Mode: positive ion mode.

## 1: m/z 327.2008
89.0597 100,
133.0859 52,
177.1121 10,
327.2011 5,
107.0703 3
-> Best structure, with high confidence: heptaethylene glycol, OCCOCCOCCOCCOCCOCCOCCO (C14H30O8, [M+H]+). Class: Organooxygen compounds. It comes off at 130 s.
Peak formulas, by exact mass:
m/z 327.2011 precursor
m/z 177.1121 C8H17O4+ (piece *CCOCCOCCOCCO)
m/z 133.0859 C6H13O3+ (piece *CCOCCOCCO)
m/z 89.0597 C4H9O2+ (piece *CCOCCO)
Possible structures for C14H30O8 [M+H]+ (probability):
heptaethylene glycol, OCCOCCOCCOCCOCCOCCOCCO (0.98)
other (0.02)

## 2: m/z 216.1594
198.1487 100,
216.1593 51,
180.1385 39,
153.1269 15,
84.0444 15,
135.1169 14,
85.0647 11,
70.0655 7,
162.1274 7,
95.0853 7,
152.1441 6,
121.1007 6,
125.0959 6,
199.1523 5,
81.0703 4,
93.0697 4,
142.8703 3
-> Ion C11H22NO3+, likely [M+H]+ of C11H21NO3; structure open. It comes off at 135 s.
Peak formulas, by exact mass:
m/z 216.1593 precursor
m/z 198.1487 C11H20NO2+ (loss of H2O)
m/z 180.1385 C11H18NO+ (loss of 2 H2O)
m/z 162.1274 C11H16N+ (loss of 3 H2O)
m/z 153.1269 C10H17O+ (loss of CH5NO2)
m/z 152.1441 C10H18N+ (loss of CH2O2 + H2O)
m/z 135.1169 C10H15+ (loss of CH7NO3)
m/z 125.0959 C8H13O+ (loss of C3H9NO2)
m/z 121.1007 C9H13+ (loss of C2H9NO3)
m/z 95.0853 C7H11+
m/z 85.0647 C5H9O+
m/z 84.0444 C4H6NO+
m/z 81.0703 C6H9+
m/z 70.0655 C4H8N+

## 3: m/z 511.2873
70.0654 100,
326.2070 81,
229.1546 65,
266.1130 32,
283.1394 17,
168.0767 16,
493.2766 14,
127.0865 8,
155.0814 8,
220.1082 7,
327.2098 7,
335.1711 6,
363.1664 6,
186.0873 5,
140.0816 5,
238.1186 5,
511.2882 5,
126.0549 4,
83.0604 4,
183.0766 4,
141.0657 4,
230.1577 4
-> Ion C23H39N6O7+, likely [M+H]+ of C23H38N6O7; structure open. Class: Polypeptides. It comes off at 141 s.
Peak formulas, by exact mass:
m/z 511.2882 precursor
m/z 493.2766 C23H37N6O6+ (loss of H2O)
m/z 363.1664 C17H23N4O5+
m/z 335.1711 C16H23N4O4+
m/z 326.2070 C16H28N3O4+
m/z 283.1394 C12H19N4O4+
m/z 266.1130 C12H16N3O4+
m/z 238.1186 C11H16N3O3+
m/z 229.1546 C11H21N2O3+
m/z 220.1082 C11H14N3O2+
m/z 186.0873 C7H12N3O3+
m/z 168.0767 C7H10N3O2+
m/z 155.0814 C7H11N2O2+
m/z 140.0816 C6H10N3O+
m/z 127.0865 C6H11N2O+
m/z 126.0549 C6H8NO2+
m/z 83.0604 C4H7N2+
m/z 70.0654 C4H8N+

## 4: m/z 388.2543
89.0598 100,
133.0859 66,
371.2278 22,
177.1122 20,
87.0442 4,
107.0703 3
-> Best structure, with high confidence: Octaethylene glycol, OCCOCCOCCOCCOCCOCCOCCOCCO (C16H34O9, [M+NH4]+). Class: Organooxygen compounds. It comes off at 147 s.
Peak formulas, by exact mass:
m/z 371.2278 C16H35O9+ (loss of NH3)
m/z 177.1122 C8H17O4+ (piece *CCOCCOCCOCCO)
m/z 133.0859 C6H13O3+ (piece *CCOCCOCCO)
m/z 89.0598 C4H9O2+ (piece *CCOCCO)
Possible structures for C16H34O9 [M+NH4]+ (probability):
Octaethylene glycol, OCCOCCOCCOCCOCCOCCOCCOCCO (0.91)
other (0.09)

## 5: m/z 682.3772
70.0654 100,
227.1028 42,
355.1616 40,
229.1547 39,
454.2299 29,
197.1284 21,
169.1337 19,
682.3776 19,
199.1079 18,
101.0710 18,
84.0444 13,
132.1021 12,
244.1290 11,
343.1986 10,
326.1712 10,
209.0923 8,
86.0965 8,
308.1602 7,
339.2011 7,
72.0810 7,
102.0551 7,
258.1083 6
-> Ion C31H52N7O10+, likely [M+H]+ of C31H51N7O10; structure open. Class: Carboxylic acids and derivatives. It comes off at 153 s.
Peak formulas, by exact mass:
m/z 682.3776 precursor
m/z 454.2299 C20H32N5O7+
m/z 343.1986 C15H27N4O5+
m/z 229.1547 C11H21N2O3+
m/z 209.0923 C10H13N2O3+
m/z 199.1079 C9H15N2O3+
m/z 197.1284 C10H17N2O2+
m/z 169.1337 C9H17N2O+
m/z 132.1021 C6H14NO2+
m/z 102.0551 C4H8NO2+
m/z 101.0710 C4H9N2O+
m/z 86.0965 C5H12N+
m/z 84.0444 C4H6NO+
m/z 72.0810 C4H10N+
m/z 70.0654 C4H8N+

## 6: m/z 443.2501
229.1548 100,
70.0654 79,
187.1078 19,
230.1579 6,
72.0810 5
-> Ion C20H35N4O7+, likely [M+H]+ of C20H34N4O7; structure open. It comes off at 154 s.
Peak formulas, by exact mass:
m/z 229.1548 C11H21N2O3+
m/z 187.1078 C8H15N2O3+
m/z 72.0810 C4H10N+
m/z 70.0654 C4H8N+
Possible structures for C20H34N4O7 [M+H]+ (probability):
CC(C)CC(NC(=O)C1CCCN1C(=O)C(NC(=O)C(N)CC(=O)O)C(C)C)C(=O)O (in silico) (0.07)
CCC(C)C(NC(=O)C1CCCN1C(=O)C(NC(=O)C(N)CC(=O)O)C(C)C)C(=O)O (in silico) (0.04)
other (0.89)

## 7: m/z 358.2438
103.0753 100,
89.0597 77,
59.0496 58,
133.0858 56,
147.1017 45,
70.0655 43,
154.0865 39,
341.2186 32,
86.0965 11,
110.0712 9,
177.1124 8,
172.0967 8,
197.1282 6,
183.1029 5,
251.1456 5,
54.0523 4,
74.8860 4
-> Composition C15H36NO8+; not identified further. Class: Organooxygen compounds. It comes off at 158 s.
Peak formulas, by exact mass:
m/z 341.2186 C15H33O8+ (loss of NH3)
m/z 177.1124 C8H17O4+
m/z 172.0967 C8H14NO3+
m/z 154.0865 C8H12NO2+
m/z 147.1017 C7H15O3+
m/z 133.0858 C6H13O3+
m/z 103.0753 C5H11O2+
m/z 89.0597 C4H9O2+
m/z 59.0496 C3H7O+

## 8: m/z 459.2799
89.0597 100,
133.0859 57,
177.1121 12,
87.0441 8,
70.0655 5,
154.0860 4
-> Best structure, with high confidence: decaethylene glycol, OCCOCCOCCOCCOCCOCCOCCOCCOCCOCCO (C20H42O11, [M+H]+). Class: Organooxygen compounds. It comes off at 165 s.
Peak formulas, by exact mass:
m/z 177.1121 C8H17O4+ (piece *CCOCCOCCOCCO)
m/z 133.0859 C6H13O3+ (piece *CCOCCOCCO)
m/z 89.0597 C4H9O2+ (piece *CCOCCO)
m/z 87.0441 C4H7O2+
Possible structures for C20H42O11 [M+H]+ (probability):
decaethylene glycol, OCCOCCOCCOCCOCCOCCOCCOCCOCCOCCO (0.91)
other (0.09)

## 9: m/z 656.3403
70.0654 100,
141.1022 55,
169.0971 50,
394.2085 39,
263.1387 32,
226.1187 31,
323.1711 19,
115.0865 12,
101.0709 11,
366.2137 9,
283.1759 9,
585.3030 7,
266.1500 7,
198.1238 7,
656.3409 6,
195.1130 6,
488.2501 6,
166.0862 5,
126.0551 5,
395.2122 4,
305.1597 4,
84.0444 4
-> Ion C32H46N7O8+, likely [M+H]+ of C32H45N7O8; structure open. Class: Polypeptides. It comes off at 167 s.
Peak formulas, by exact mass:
m/z 656.3409 precursor
m/z 585.3030 C29H41N6O7+ (loss of C3H5NO)
m/z 488.2501 C24H34N5O6+
m/z 394.2085 C18H28N5O5+
m/z 266.1500 C13H20N3O3+
m/z 263.1387 C14H19N2O3+
m/z 226.1187 C10H16N3O3+
m/z 198.1238 C9H16N3O2+
m/z 195.1130 C10H15N2O2+
m/z 169.0971 C8H13N2O2+
m/z 166.0862 C9H12NO2+
m/z 141.1022 C7H13N2O+
m/z 126.0551 C6H8NO2+
m/z 115.0865 C5H11N2O+
m/z 101.0709 C4H9N2O+
m/z 84.0444 C4H6NO+
m/z 70.0654 C4H8N+
Possible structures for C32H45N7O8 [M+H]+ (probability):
CC(N)C(=O)N1CCCC1C(=O)N1CCCC1C(=O)NC(CCC(N)=O)C(=O)N1CCCC1C(=O)NC(Cc1ccccc1)C(=O)O (in silico) (0.22)
other (0.78)

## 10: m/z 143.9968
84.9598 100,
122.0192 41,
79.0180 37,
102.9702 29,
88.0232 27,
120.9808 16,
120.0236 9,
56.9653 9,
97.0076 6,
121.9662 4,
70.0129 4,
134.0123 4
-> No confident match or formula. It comes off at 168 s.

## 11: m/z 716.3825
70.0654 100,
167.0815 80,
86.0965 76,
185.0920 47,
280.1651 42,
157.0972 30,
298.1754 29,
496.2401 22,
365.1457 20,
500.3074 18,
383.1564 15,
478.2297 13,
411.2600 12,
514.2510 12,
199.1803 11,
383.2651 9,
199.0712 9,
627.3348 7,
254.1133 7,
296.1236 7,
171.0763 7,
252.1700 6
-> Ion C31H54N7O12+, likely [M+H]+ of C31H53N7O12; structure open. Class: Polypeptides. It comes off at 168 s.
Peak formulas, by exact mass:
m/z 627.3348 C28H47N6O10+ (loss of C3H7NO2)
m/z 514.2510 C22H36N5O9+
m/z 280.1651 C14H22N3O3+
m/z 252.1700 C13H22N3O2+
m/z 199.1803 C11H23N2O+
m/z 199.0712 C8H11N2O4+
m/z 185.0920 C8H13N2O3+
m/z 171.0763 C7H11N2O3+
m/z 167.0815 C8H11N2O2+
m/z 157.0972 C7H13N2O2+
m/z 86.0965 C5H12N+
m/z 70.0654 C4H8N+

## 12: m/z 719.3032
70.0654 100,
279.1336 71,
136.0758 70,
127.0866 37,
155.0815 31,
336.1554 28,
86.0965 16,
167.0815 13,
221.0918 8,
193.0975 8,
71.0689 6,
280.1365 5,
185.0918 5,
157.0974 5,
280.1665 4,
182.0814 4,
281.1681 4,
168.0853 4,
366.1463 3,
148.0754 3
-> Composition C36H43N6O10+; not identified further. Class: Polypeptides. It comes off at 169 s.
Peak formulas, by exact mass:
m/z 336.1554 C16H22N3O5+
m/z 280.1665 C14H22N3O3+
m/z 221.0918 C11H13N2O3+
m/z 193.0975 C10H13N2O2+
m/z 185.0918 C8H13N2O3+
m/z 167.0815 C8H11N2O2+
m/z 157.0974 C7H13N2O2+
m/z 155.0815 C7H11N2O2+
m/z 136.0758 C8H10NO+
m/z 127.0866 C6H11N2O+
m/z 86.0965 C5H12N+
m/z 70.0654 C4H8N+

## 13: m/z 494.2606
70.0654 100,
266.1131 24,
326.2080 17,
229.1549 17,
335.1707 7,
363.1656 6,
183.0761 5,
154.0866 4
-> Ion C23H36N5O7+, likely [M+H]+ of C23H35N5O7; structure open. Class: Polypeptides. It comes off at 170 s.
Peak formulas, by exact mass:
m/z 363.1656 C17H23N4O5+
m/z 335.1707 C16H23N4O4+
m/z 326.2080 C16H28N3O4+
m/z 266.1131 C12H16N3O4+
m/z 229.1549 C11H21N2O3+
m/z 183.0761 C8H11N2O3+
m/z 70.0654 C4H8N+

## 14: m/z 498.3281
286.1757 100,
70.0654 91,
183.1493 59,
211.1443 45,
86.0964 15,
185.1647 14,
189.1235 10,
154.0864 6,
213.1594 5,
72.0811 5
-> Ion C24H44N5O6+, likely [M+H]+ of C24H43N5O6; structure open. Class: Polypeptides. It comes off at 170 s.
Peak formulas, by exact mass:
m/z 286.1757 C13H24N3O4+
m/z 213.1594 C11H21N2O2+
m/z 211.1443 C11H19N2O2+
m/z 189.1235 C8H17N2O3+
m/z 185.1647 C10H21N2O+
m/z 183.1493 C10H19N2O+
m/z 154.0864 C8H12NO2+
m/z 86.0964 C5H12N+
m/z 72.0811 C4H10N+
m/z 70.0654 C4H8N+
Possible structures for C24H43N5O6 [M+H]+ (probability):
CC(C)CC(N)C(=O)NC(C(=O)N1CCCC1C(=O)NC(CC(C)C)C(=O)NCC(=O)O)C(C)C (in silico) (0.07)
CCC(C)C(N)C(=O)NC(C(=O)N1CCCC1C(=O)NC(CC(C)C)C(=O)NCC(=O)O)C(C)C (in silico) (0.03)
other (0.90)

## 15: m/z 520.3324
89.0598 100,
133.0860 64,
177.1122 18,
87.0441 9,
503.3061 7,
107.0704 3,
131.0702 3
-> Level 2: undecaethylene glycol | C22H46O12 | [M+NH4]+ | OCCOCCOCCOCCOCCOCCOCCOCCOCCOCCOCCO. (Organic oxygen compounds > Organooxygen compounds). It comes off at 172 s.
Peak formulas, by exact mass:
m/z 503.3061 C22H47O12+ (loss of NH3)
m/z 177.1122 C8H17O4+ (piece *CCOCCOCCOCCO)
m/z 133.0860 C6H13O3+ (piece *CCOCCOCCO)
m/z 131.0702 C6H11O3+
m/z 89.0598 C4H9O2+ (piece *CCOCCO)
m/z 87.0441 C4H7O2+

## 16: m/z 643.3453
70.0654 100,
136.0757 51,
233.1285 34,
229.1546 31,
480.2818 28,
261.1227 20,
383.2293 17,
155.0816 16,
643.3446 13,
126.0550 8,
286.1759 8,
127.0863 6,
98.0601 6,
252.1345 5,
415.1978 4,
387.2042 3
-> Ion C32H47N6O8+, likely [M+H]+ of C32H46N6O8; structure open. Class: Polypeptides. It comes off at 174 s.
Peak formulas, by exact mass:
m/z 643.3446 precursor
m/z 480.2818 C23H38N5O6+
m/z 415.1978 C21H27N4O5+
m/z 383.2293 C18H31N4O5+
m/z 286.1759 C13H24N3O4+
m/z 261.1227 C14H17N2O3+
m/z 252.1345 C12H18N3O3+
m/z 233.1285 C13H17N2O2+
m/z 229.1546 C11H21N2O3+
m/z 155.0816 C7H11N2O2+
m/z 136.0757 C8H10NO+
m/z 127.0863 C6H11N2O+
m/z 126.0550 C6H8NO2+
m/z 98.0601 C5H8NO+
m/z 70.0654 C4H8N+
Possible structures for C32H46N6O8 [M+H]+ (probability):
CCC(C)C(NC(=O)C1CCCN1C(=O)CNC(=O)C1CCCN1C(=O)C1CCCN1C(=O)C(N)Cc1ccc(O)cc1)C(=O)O (in silico) (0.09)
CC(C)CC(NC(=O)C1CCCN1C(=O)CNC(=O)C1CCCN1C(=O)C1CCCN1C(=O)C(N)Cc1ccc(O)cc1)C(=O)O (in silico) (0.07)
other (0.84)

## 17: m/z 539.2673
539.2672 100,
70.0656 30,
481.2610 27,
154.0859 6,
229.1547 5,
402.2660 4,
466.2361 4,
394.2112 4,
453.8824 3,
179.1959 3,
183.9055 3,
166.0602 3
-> Unknown. It comes off at 174 s.

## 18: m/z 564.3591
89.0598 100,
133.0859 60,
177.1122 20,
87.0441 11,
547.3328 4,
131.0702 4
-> Putatively dodecaethylene glycol (C24H50O13, [M+NH4]+): C(O)COCCOCCOCCOCCOCCOCCOCCOCCOCCOCCOCCO. Compound class: Organic oxygen compounds > Organooxygen compounds. It comes off at 178 s.
Peak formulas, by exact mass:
m/z 547.3328 C24H51O13+ (loss of NH3)
m/z 177.1122 C8H17O4+ (piece *CCOCCOCCOCCO)
m/z 133.0859 C6H13O3+ (piece *CCOCCOCCO)
m/z 131.0702 C6H11O3+
m/z 89.0598 C4H9O2+ (piece *CCOCCO)
m/z 87.0441 C4H7O2+

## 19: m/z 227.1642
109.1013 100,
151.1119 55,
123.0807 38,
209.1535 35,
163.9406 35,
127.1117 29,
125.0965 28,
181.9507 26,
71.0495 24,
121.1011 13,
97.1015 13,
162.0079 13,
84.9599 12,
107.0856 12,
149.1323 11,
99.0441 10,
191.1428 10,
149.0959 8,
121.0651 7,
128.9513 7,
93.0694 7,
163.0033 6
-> Composition C13H23O3+; not identified further. It comes off at 179 s.
Peak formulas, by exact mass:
m/z 209.1535 C13H21O2+ (loss of H2O)
m/z 191.1428 C13H19O+ (loss of 2 H2O)
m/z 151.1119 C10H15O+ (loss of C3H8O2)
m/z 149.1323 C11H17+ (loss of C2H6O3)
m/z 149.0959 C10H13O+ (loss of C3H10O2)
m/z 127.1117 C8H15O+
m/z 125.0965 C8H13O+
m/z 123.0807 C8H11O+
m/z 121.1011 C9H13+
m/z 121.0651 C8H9O+
m/z 109.1013 C8H13+
m/z 107.0856 C8H11+
m/z 99.0441 C5H7O2+
m/z 97.1015 C7H13+
m/z 93.0694 C7H9+
m/z 71.0495 C4H7O+

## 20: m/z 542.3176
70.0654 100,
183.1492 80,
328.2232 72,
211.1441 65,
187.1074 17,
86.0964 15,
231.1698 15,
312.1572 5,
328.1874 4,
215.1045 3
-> Ion C25H44N5O8+, likely [M+H]+ of C25H43N5O8; structure open. Class: Polypeptides. It comes off at 180 s.
Peak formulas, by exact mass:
m/z 328.2232 C16H30N3O4+
m/z 328.1874 C15H26N3O5+
m/z 231.1698 C11H23N2O3+
m/z 211.1441 C11H19N2O2+
m/z 187.1074 C8H15N2O3+
m/z 183.1492 C10H19N2O+
m/z 86.0964 C5H12N+
m/z 70.0654 C4H8N+
Possible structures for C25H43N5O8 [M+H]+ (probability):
CC(C)CC(NC(=O)C1CCCN1C(=O)C(NC(=O)C(N)CC(=O)O)C(C)C)C(=O)NC(C(=O)O)C(C)C (in silico) (0.14)
CCC(C)C(NC(=O)C1CCCN1C(=O)C(NC(=O)C(N)CC(=O)O)C(C)C)C(=O)NC(C(=O)O)C(C)C (in silico) (0.06)
other (0.80)

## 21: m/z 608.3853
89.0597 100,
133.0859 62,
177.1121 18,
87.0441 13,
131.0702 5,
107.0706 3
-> C26H54O14, [M+NH4]+: HO-PEG13-OH or an isomer (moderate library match). OCCOCCOCCOCCOCCOCCOCCOCCOCCOCCOCCOCCOCCO. It comes off at 183 s.
Peak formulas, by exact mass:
m/z 177.1121 C8H17O4+
m/z 133.0859 C6H13O3+
m/z 89.0597 C4H9O2+
m/z 87.0441 C4H7O2+

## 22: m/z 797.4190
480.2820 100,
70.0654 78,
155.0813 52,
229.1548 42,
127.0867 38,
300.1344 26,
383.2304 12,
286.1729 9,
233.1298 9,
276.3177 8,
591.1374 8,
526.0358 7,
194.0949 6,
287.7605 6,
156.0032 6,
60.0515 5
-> Ion C39H57N8O10+, likely [M+H]+ of C39H56N8O10; structure open. Class: Polypeptides. It comes off at 184 s.
Peak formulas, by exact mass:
m/z 300.1344 C16H18N3O3+
m/z 286.1729 C8H24N5O6+
m/z 233.1298 C13H17N2O2+
m/z 229.1548 C11H21N2O3+
m/z 156.0032 C4H2N3O4+
m/z 155.0813 C7H11N2O2+
m/z 127.0867 C6H11N2O+
m/z 70.0654 C4H8N+

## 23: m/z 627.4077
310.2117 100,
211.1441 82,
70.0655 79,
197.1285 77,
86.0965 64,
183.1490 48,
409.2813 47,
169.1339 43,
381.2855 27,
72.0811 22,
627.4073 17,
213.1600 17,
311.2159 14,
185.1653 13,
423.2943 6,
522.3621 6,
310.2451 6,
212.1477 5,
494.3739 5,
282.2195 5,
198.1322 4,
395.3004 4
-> Ion C30H55N6O8+, likely [M+H]+ of C30H54N6O8; structure open. It comes off at 186 s.
Peak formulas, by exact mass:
m/z 627.4073 precursor
m/z 310.2451 C12H32N5O4+
m/z 310.2117 C16H28N3O3+
m/z 213.1600 C11H21N2O2+
m/z 211.1441 C11H19N2O2+
m/z 197.1285 C10H17N2O2+
m/z 185.1653 C10H21N2O+
m/z 183.1490 C10H19N2O+
m/z 169.1339 C9H17N2O+
m/z 86.0965 C5H12N+
m/z 72.0811 C4H10N+
m/z 70.0655 C4H8N+

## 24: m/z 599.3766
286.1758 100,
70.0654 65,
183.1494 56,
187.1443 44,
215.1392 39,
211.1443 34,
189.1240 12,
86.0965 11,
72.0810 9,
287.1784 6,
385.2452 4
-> Ion C28H51N6O8+, likely [M+H]+ of C28H50N6O8; structure open. Class: Polypeptides. It comes off at 188 s.
Peak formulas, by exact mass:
m/z 385.2452 C18H33N4O5+
m/z 286.1758 C13H24N3O4+
m/z 215.1392 C10H19N2O3+
m/z 211.1443 C11H19N2O2+
m/z 189.1240 C8H17N2O3+
m/z 187.1443 C9H19N2O2+
m/z 183.1494 C10H19N2O+
m/z 86.0965 C5H12N+
m/z 72.0810 C4H10N+
m/z 70.0654 C4H8N+

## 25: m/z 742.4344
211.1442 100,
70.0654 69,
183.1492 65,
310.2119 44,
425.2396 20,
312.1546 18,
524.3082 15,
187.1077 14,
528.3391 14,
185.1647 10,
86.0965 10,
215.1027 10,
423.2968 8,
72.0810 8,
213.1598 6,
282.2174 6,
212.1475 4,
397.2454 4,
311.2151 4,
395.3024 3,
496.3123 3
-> Ion C34H60N7O11+, likely [M+H]+ of C34H59N7O11; structure open. Class: Carboxylic acids and derivatives. It comes off at 194 s.
Peak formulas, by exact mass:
m/z 310.2119 C16H28N3O3+
m/z 282.2174 C15H28N3O2+
m/z 213.1598 C11H21N2O2+
m/z 211.1442 C11H19N2O2+
m/z 187.1077 C8H15N2O3+
m/z 185.1647 C10H21N2O+
m/z 183.1492 C10H19N2O+
m/z 86.0965 C5H12N+
m/z 72.0810 C4H10N+
m/z 70.0654 C4H8N+

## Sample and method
Organism: Homo sapiens
Acquired on: Q Exactive
Extract: 80% methanol
Time: 16:00 h
Material: saliva
Data set: SEED - Saliva Dataset
Keywords: saliva, human, SEED
